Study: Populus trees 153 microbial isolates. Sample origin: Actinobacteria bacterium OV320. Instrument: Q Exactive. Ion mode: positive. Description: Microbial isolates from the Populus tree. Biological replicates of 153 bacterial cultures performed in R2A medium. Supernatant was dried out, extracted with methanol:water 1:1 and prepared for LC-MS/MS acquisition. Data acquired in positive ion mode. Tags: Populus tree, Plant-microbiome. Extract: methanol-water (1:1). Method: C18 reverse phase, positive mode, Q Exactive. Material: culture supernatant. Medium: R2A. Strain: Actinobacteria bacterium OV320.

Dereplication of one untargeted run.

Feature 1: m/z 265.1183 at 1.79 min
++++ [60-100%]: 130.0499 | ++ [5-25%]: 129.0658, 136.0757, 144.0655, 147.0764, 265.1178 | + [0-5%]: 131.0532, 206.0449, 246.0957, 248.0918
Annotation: Level 2: Phenylacetylglutamine | C13H16N2O4 | [M+H]+ | c1ccccc1CC(=O)NC(CCC(N)=O)C(=O)O. (Carboxylic acids and derivatives).
Peak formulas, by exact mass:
  129.0658 C5H9N2O2+
  130.0499 C5H8NO3+ from *C(CCC(N)=O)C(=O)O
  136.0757 C8H10NO+ from *NC(=O)Cc1ccccc1
  147.0764 C5H11N2O3+ from *NC(CCC(N)=O)C(=O)O
  248.0918 C13H14NO4+
  265.1178 C13H17N2O4+ precursor

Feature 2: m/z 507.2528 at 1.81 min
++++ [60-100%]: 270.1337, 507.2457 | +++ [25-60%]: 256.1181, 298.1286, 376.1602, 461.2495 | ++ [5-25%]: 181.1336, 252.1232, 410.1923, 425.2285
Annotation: No annotation.

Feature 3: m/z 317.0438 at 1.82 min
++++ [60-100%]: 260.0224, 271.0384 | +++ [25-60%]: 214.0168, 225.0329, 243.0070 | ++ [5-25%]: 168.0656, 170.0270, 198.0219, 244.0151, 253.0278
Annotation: C11H13N2O7S+; most likely C11H12N2O7S as [M+H]+. No structure assigned. Class: Carboxylic acids and derivatives.
Peak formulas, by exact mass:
  168.0656 C8H10NO3+
  170.0270 C7H8NO2S+
  198.0219 C8H8NO3S+
  214.0168 C8H8NO4S+
  225.0329 C9H9N2O3S+
  243.0070 C8H7N2O5S+
  253.0278 C10H9N2O4S+
  260.0224 C9H10NO6S+
  271.0384 C10H11N2O5S+

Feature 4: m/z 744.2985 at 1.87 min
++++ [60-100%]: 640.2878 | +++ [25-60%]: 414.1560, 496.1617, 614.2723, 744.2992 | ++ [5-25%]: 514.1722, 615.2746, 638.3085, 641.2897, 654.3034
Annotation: No confident match or formula.

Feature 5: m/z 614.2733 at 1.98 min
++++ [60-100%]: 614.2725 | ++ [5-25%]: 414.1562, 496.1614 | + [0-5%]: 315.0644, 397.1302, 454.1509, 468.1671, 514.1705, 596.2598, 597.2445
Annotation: No confident match or formula.

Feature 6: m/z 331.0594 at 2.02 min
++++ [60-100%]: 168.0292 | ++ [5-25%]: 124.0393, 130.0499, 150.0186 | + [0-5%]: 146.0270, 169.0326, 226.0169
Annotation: C12H15N2O7S+ fits the precursor and fragments; [M+H]+ of C12H14N2O7S. Structure not assigned.
Peak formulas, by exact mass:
  124.0393 C6H6NO2+
  130.0499 C5H8NO3+
  146.0270 C5H8NO2S+
  150.0186 C7H4NO3+
  168.0292 C7H6NO4+
  226.0169 C9H8NO4S+

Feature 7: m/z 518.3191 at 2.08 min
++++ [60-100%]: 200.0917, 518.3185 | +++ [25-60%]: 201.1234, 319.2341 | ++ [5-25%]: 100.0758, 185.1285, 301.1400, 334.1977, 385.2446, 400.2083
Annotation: C23H44N5O8+; most likely C23H43N5O8 as [M+H]+. No structure assigned.
Peak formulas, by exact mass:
  100.0758 C5H10NO+
  185.1285 C9H17N2O2+
  200.0917 C9H14NO4+
  201.1234 C9H17N2O3+
  301.1400 C13H21N2O6+
  319.2341 C14H31N4O4+
  334.1977 C14H28N3O6+
  385.2446 C18H33N4O5+
  400.2083 C18H30N3O7+
  518.3185 C23H44N5O8+ precursor
Possible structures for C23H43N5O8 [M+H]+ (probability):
  NCCCCCN(O)C(=O)CCC(=O)NCCCCCN(O)C(=O)CCC(=O)NCCCCC(=O)O (in silico) (0.09)
  CC(C)C(NC(=O)CCC(=O)N(O)CCCCCNC(=O)CCC(=O)N(O)CCCCCN)C(=O)O (in silico) (0.08)
  not listed (0.83)

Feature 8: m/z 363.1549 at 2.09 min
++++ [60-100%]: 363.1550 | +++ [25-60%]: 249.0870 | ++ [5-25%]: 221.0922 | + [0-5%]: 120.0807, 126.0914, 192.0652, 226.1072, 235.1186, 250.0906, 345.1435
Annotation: Ion formula probably C18H23N2O6+.
Peak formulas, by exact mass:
  120.0807 C8H10N+
  126.0914 C7H12NO+
  192.0652 C10H10NO3+
  221.0922 C11H13N2O3+
  226.1072 C11H16NO4+
  249.0870 C12H13N2O4+
  345.1435 C18H21N2O5+
  363.1550 C18H23N2O6+ precursor

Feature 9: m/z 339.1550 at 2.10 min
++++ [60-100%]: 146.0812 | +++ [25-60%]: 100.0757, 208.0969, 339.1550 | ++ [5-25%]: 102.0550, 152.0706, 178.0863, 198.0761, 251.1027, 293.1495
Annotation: C16H23N2O6+; most likely C16H22N2O6 as [M+H]+. No structure assigned. Class: Carboxylic acids and derivatives.
Peak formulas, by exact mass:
  100.0757 C5H10NO+
  102.0550 C4H8NO2+
  146.0812 C6H12NO3+
  152.0706 C8H10NO2+
  178.0863 C10H12NO2+
  198.0761 C9H12NO4+
  208.0969 C11H14NO3+
  251.1027 C12H15N2O4+
  293.1495 C15H21N2O4+
  339.1550 C16H23N2O6+ precursor

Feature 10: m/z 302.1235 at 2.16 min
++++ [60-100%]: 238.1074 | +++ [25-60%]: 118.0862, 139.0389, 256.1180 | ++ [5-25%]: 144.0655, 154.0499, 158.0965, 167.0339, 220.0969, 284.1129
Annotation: C13H20NO7+; most likely C13H19NO7 as [M+H]+. No structure assigned. Class: Carboxylic acids and derivatives.
Peak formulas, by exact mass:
  118.0862 C5H12NO2+
  139.0389 C7H7O3+
  144.0655 C6H10NO3+
  154.0499 C7H8NO3+
  158.0965 C11H12N+
  167.0339 C8H7O4+
  220.0969 C12H14NO3+
  238.1074 C12H16NO4+
  256.1180 C12H18NO5+
  284.1129 C13H18NO6+

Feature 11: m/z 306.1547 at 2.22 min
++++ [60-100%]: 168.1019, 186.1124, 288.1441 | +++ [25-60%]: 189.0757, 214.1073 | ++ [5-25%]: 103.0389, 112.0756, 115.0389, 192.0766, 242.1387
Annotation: C13H24NO7+; most likely C13H23NO7 as [M+H]+. No structure assigned.
Peak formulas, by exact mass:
  103.0389 C4H7O3+
  112.0756 C6H10NO+
  115.0389 C5H7O3+
  168.1019 C9H14NO2+
  186.1124 C9H16NO3+
  189.0757 C8H13O5+
  214.1073 C10H16NO4+
  242.1387 C12H20NO4+
  288.1441 C13H22NO6+

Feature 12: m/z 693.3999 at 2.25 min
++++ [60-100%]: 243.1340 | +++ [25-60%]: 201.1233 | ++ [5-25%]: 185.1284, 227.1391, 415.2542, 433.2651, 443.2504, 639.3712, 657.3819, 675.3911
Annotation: C30H57N6O12+; most likely C30H56N6O12 as [M+H]+. No structure assigned.
Peak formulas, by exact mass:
  185.1284 C9H17N2O2+
  201.1233 C9H17N2O3+
  227.1391 C11H19N2O3+
  243.1340 C11H19N2O4+
  433.2651 C19H37N4O7+
  639.3712 C30H51N6O9+
  657.3819 C30H53N6O10+
  675.3911 C30H55N6O11+

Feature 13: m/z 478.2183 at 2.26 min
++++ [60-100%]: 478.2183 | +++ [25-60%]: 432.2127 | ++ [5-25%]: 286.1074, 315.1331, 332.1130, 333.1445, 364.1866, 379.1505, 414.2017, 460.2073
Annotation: C23H32N3O8+; most likely C23H31N3O8 as [M+H]+. No structure assigned.
Peak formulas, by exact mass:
  286.1074 C16H16NO4+
  315.1331 C17H19N2O4+
  332.1130 C17H18NO6+
  333.1445 C17H21N2O5+
  364.1866 C18H26N3O5+
  379.1505 C18H23N2O7+
  414.2017 C22H28N3O5+
  432.2127 C22H30N3O6+
  460.2073 C23H30N3O7+
  478.2183 C23H32N3O8+ precursor

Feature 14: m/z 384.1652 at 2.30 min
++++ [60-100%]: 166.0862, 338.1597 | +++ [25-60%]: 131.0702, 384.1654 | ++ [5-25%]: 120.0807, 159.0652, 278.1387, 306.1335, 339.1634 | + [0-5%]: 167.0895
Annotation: Composition C18H26NO8+; not identified further. Class: Carboxylic acids and derivatives.
Peak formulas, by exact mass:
  120.0807 C8H10N+
  131.0702 C6H11O3+
  159.0652 C7H11O4+
  166.0862 C9H12NO2+
  278.1387 C15H20NO4+
  306.1335 C16H20NO5+
  338.1597 C17H24NO6+
  384.1654 C18H26NO8+ precursor

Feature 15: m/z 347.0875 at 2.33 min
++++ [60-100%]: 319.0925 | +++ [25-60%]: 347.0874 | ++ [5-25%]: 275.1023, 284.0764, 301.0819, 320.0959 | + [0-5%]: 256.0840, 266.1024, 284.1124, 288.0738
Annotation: Ion formula probably C16H15N2O7+.
Peak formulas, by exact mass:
  275.1023 C14H15N2O4+
  301.0819 C15H13N2O5+
  319.0925 C15H15N2O6+
  347.0874 C16H15N2O7+ precursor

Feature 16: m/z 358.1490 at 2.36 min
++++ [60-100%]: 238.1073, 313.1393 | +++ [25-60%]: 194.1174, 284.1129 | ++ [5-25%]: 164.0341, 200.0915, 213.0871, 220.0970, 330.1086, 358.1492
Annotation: Composition C16H24NO8+; not identified further.
Peak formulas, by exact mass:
  164.0341 C8H6NO3+
  194.1174 C11H16NO2+
  200.0915 C9H14NO4+
  220.0970 C12H14NO3+
  238.1073 C12H16NO4+
  284.1129 C13H18NO6+
  358.1492 C16H24NO8+ precursor

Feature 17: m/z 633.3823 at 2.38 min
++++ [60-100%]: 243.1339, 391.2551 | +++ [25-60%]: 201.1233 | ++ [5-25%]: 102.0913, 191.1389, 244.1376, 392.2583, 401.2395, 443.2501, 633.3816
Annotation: C28H53N6O10+; most likely C28H52N6O10 as [M+H]+. No structure assigned.
Peak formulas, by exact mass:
  102.0913 C5H12NO+
  191.1389 C8H19N2O3+
  201.1233 C9H17N2O3+
  243.1339 C11H19N2O4+
  391.2551 C17H35N4O6+
  443.2501 C20H35N4O7+
  633.3816 C28H53N6O10+ precursor
Possible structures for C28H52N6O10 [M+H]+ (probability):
  CC(=O)N(O)CCCCCNC(=O)CCC(=O)N(O)CCCCCNC(=O)CCC(=O)N(O)CCCCCNC(=O)C(C)O (in silico) (0.20)
  not listed (0.80)

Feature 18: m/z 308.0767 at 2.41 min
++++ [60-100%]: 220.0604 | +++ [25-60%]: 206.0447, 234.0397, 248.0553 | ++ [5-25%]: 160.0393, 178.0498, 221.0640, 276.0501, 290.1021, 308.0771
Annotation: C14H14NO7+; most likely C14H13NO7 as [M+H]+. No structure assigned.
Peak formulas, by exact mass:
  160.0393 C9H6NO2+
  178.0498 C9H8NO3+
  206.0447 C10H8NO4+
  220.0604 C11H10NO4+
  234.0397 C11H8NO5+
  248.0553 C12H10NO5+
  276.0501 C13H10NO6+
  308.0771 C14H14NO7+ precursor

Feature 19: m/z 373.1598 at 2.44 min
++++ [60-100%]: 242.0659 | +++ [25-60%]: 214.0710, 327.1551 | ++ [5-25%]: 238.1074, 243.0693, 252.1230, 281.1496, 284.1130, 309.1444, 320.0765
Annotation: C16H25N2O8+; most likely C16H24N2O8 as [M+H]+. No structure assigned.
Peak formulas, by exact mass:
  214.0710 C9H12NO5+
  238.1074 C12H16NO4+
  242.0659 C10H12NO6+
  252.1230 C13H18NO4+
  281.1496 C14H21N2O4+
  284.1130 C13H18NO6+
  309.1444 C15H21N2O5+
  327.1551 C15H23N2O6+

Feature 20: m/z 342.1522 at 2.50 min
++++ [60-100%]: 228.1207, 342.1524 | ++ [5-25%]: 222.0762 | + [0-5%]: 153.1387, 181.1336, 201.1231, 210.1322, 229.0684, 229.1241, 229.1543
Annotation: C14H25NNaO7+; most likely C14H25NO7 as [M+Na]+. No structure assigned. This ion alone may not settle the call.
Peak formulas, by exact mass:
  222.0762 C11H12NO4+
  228.1207 C9H19NNaO4+
  229.0684 C8H14NaO6+
  342.1524 C14H25NNaO7+ precursor

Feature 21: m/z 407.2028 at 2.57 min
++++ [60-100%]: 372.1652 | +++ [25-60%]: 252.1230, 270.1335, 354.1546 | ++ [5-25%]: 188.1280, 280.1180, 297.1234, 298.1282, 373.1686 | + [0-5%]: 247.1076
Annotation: Composition C17H31N2O9+; not identified further. This ion alone may not settle the call.
Peak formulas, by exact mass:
  188.1280 C9H18NO3+
  270.1335 C13H20NO5+
  280.1180 C14H18NO5+
  298.1282 C14H20NO6+
  354.1546 C17H24NO7+
  372.1652 C17H26NO8+

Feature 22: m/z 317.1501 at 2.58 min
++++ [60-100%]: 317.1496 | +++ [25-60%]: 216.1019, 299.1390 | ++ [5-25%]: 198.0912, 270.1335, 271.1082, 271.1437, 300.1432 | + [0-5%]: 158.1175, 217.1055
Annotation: C17H21N2O4+ fits the precursor and fragments; [M+H]+ of C17H20N2O4. Structure not assigned.
Peak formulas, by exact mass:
  158.1175 C8H16NO2+
  198.0912 C13H12NO+
  216.1019 C13H14NO2+
  271.1082 C15H15N2O3+
  271.1437 C16H19N2O2+
  299.1390 C17H19N2O3+
  317.1496 C17H21N2O4+ precursor

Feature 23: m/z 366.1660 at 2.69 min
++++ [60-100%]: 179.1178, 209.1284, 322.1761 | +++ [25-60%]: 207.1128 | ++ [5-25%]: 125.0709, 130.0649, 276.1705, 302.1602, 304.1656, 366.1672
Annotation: C17H24N3O6+; most likely C17H23N3O6 as [M+H]+. No structure assigned. Class: Carboxylic acids and derivatives.
Peak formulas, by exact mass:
  125.0709 C6H9N2O+
  130.0649 C9H8N+
  179.1178 C10H15N2O+
  207.1128 C11H15N2O2+
  209.1284 C11H17N2O2+
  276.1705 C15H22N3O2+
  304.1656 C16H22N3O3+
  322.1761 C16H24N3O4+
  366.1672 C17H24N3O6+ precursor

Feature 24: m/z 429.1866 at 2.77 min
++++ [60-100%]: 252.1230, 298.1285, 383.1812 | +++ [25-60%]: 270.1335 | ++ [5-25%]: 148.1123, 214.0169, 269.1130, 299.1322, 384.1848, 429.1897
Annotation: Formula C19H28N2O9 ([M+H]+), rings plus double bonds: 7. No structure assigned.
Peak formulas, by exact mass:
  148.1123 C10H14N+
  252.1230 C13H18NO4+
  269.1130 C12H17N2O5+
  270.1335 C13H20NO5+
  298.1285 C14H20NO6+
  383.1812 C18H27N2O7+
  429.1897 C19H29N2O9+ precursor

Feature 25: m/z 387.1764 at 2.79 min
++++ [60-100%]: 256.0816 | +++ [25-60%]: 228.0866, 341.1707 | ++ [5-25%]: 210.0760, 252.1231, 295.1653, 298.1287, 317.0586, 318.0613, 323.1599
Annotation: C17H27N2O8+; most likely C17H26N2O8 as [M+H]+. No structure assigned. Class: Carboxylic acids and derivatives.
Peak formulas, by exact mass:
  210.0760 C10H12NO4+
  228.0866 C10H14NO5+
  252.1231 C13H18NO4+
  256.0816 C11H14NO6+
  295.1653 C15H23N2O4+
  298.1287 C14H20NO6+
  323.1599 C16H23N2O5+
  341.1707 C16H25N2O6+

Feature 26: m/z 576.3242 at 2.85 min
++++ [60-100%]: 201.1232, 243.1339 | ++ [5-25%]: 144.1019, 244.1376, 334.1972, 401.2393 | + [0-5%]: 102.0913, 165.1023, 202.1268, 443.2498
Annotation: C25H45N5O10, seen as [M+H]+. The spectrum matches MFO-1, CC(=O)N(O)CCCCCNC(=O)CCC(=O)N(O)CCCCCNC(=O)CCC(=O)N(O)CCCCC(=O)O (MSI level 2). Compound class: Lipids and lipid-like molecules > Fatty Acyls.
Peak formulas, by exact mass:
  102.0913 C5H12NO+
  144.1019 C7H14NO2+ from *CCCCCN(O)C(C)=O
  165.1023 C9H13N2O+
  201.1232 C9H17N2O3+ from *CC(=O)NCCCCCN(O)C(C)=O
  243.1339 C11H19N2O4+ from *C(=O)CCC(=O)NCCCCCN(O)C(C)=O
  334.1972 C14H28N3O6+ from *N(O)CCCCCNC(=O)CCC(=O)N(O)CCCCC(=O)O
  443.2498 C20H35N4O7+

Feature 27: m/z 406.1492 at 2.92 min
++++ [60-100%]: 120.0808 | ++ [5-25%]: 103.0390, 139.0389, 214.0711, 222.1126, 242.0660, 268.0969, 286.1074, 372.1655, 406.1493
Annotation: Composition C20H24NO8+; not identified further. Class: Carboxylic acids and derivatives.
Peak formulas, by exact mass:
  103.0390 C4H7O3+
  120.0808 C8H10N+
  139.0389 C7H7O3+
  214.0711 C9H12NO5+
  222.1126 C12H16NO3+
  242.0660 C10H12NO6+
  268.0969 C16H14NO3+
  286.1074 C16H16NO4+
  406.1493 C20H24NO8+ precursor

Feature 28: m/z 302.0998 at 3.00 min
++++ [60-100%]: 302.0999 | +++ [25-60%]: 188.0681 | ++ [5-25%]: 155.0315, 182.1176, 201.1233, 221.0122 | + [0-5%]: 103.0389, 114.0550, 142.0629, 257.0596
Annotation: C14H17NNaO5+; most likely C14H17NO5 as [M+Na]+. No structure assigned. Class: Carboxylic acids and derivatives.
Peak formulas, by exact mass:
  103.0389 C4H7O3+
  114.0550 C5H8NO2+
  142.0629 C8H9NNa+
  155.0315 C5H8NaO4+
  182.1176 C10H16NO2+
  188.0681 C9H11NNaO2+
  302.0999 C14H17NNaO5+ precursor

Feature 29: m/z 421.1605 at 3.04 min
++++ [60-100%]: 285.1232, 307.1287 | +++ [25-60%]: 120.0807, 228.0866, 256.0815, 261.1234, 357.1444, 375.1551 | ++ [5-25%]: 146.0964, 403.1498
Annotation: C20H25N2O8+; most likely C20H24N2O8 as [M+H]+. No structure assigned.
Peak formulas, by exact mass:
  120.0807 C8H10N+
  146.0964 C10H12N+
  228.0866 C10H14NO5+
  256.0815 C11H14NO6+
  261.1234 C14H17N2O3+
  285.1232 C16H17N2O3+
  307.1287 C15H19N2O5+
  357.1444 C19H21N2O5+
  375.1551 C19H23N2O6+
  403.1498 C20H23N2O7+

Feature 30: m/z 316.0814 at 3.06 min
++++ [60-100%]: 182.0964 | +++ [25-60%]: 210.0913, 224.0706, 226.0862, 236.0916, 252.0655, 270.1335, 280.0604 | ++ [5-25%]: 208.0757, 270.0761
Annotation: C16H14NO6+; most likely C16H13NO6 as [M+H]+. No structure assigned.
Peak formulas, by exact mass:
  182.0964 C13H12N+
  208.0757 C14H10NO+
  210.0913 C14H12NO+
  224.0706 C14H10NO2+
  226.0862 C14H12NO2+
  252.0655 C15H10NO3+
  270.0761 C15H12NO4+
  280.0604 C16H10NO4+

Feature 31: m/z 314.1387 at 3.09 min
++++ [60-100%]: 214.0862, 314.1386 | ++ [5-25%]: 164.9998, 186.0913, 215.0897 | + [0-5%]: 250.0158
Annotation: Ion formula probably C18H20NO4+.
Peak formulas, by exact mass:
  186.0913 C12H12NO+
  214.0862 C13H12NO2+
  314.1386 C18H20NO4+ precursor

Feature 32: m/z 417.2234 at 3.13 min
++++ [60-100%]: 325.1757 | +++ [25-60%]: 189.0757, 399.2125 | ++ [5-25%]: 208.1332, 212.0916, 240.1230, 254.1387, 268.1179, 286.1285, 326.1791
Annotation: C19H33N2O8+; most likely C19H32N2O8 as [M+H]+. No structure assigned. Class: Carboxylic acids and derivatives.
Peak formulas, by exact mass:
  189.0757 C8H13O5+
  208.1332 C12H18NO2+
  212.0916 C10H14NO4+
  240.1230 C12H18NO4+
  254.1387 C13H20NO4+
  268.1179 C13H18NO5+
  286.1285 C13H20NO6+
  325.1757 C16H25N2O5+
  399.2125 C19H31N2O7+

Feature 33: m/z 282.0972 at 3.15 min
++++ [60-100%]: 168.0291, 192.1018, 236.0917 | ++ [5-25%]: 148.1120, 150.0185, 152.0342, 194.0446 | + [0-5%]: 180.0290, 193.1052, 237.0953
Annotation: C13H16NO6+; most likely C13H15NO6 as [M+H]+. No structure assigned.
Peak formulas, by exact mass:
  148.1120 C10H14N+
  150.0185 C7H4NO3+
  152.0342 C7H6NO3+
  168.0291 C7H6NO4+
  180.0290 C8H6NO4+
  192.1018 C11H14NO2+
  194.0446 C9H8NO4+
  236.0917 C12H14NO4+

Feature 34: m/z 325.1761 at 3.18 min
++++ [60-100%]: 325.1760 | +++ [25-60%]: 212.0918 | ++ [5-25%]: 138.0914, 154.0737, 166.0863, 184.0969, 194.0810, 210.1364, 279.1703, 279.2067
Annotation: Ion formula probably C16H25N2O5+.
Peak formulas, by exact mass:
  138.0914 C8H12NO+
  154.0737 C7H10N2O2+•
  166.0863 C9H12NO2+
  184.0969 C9H14NO3+
  194.0810 C10H12NO3+
  210.1364 C11H18N2O2+•
  212.0918 C10H14NO4+
  279.1703 C15H23N2O3+
  325.1760 C16H25N2O5+ precursor

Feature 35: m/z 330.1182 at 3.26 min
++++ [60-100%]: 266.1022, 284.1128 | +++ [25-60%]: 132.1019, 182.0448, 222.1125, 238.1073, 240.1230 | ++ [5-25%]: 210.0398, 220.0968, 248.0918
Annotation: C14H20NO8+; most likely C14H19NO8 as [M+H]+. No structure assigned. Class: Carboxylic acids and derivatives.
Peak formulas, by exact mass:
  132.1019 C6H14NO2+
  182.0448 C8H8NO4+
  210.0398 C9H8NO5+
  220.0968 C12H14NO3+
  222.1125 C12H16NO3+
  238.1073 C12H16NO4+
  240.1230 C12H18NO4+
  248.0918 C13H14NO4+
  266.1022 C13H16NO5+
  284.1128 C13H18NO6+

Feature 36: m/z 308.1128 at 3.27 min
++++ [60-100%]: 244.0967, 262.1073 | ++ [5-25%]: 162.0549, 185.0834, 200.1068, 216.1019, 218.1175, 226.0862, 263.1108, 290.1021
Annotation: C15H18NO6+; most likely C15H17NO6 as [M+H]+. No structure assigned.
Peak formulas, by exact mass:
  162.0549 C9H8NO2+
  200.1068 C13H14NO+
  216.1019 C13H14NO2+
  218.1175 C13H16NO2+
  226.0862 C14H12NO2+
  244.0967 C14H14NO3+
  262.1073 C14H16NO4+
  290.1021 C15H16NO5+

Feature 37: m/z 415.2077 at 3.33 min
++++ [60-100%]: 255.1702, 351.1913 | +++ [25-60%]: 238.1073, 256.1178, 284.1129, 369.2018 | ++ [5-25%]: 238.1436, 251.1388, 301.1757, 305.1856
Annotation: C19H31N2O8+; most likely C19H30N2O8 as [M+H]+. No structure assigned.
Peak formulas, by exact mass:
  238.1073 C12H16NO4+
  238.1436 C13H20NO3+
  251.1388 C13H19N2O3+
  255.1702 C13H23N2O3+
  256.1178 C12H18NO5+
  284.1129 C13H18NO6+
  301.1757 C14H25N2O5+
  305.1856 C17H25N2O3+
  351.1913 C18H27N2O5+
  369.2018 C18H29N2O6+

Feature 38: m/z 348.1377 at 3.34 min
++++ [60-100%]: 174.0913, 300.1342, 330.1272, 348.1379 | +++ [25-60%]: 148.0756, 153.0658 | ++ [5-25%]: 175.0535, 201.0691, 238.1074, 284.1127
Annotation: C17H22N3O3S+; most likely C17H21N3O3S as [M+H]+. No structure assigned.
Peak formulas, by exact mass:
  148.0756 C9H10NO+
  153.0658 C7H9N2O2+
  174.0913 C11H12NO+
  300.1342 C16H18N3O3+
  330.1272 C17H20N3O2S+
  348.1379 C17H22N3O3S+ precursor
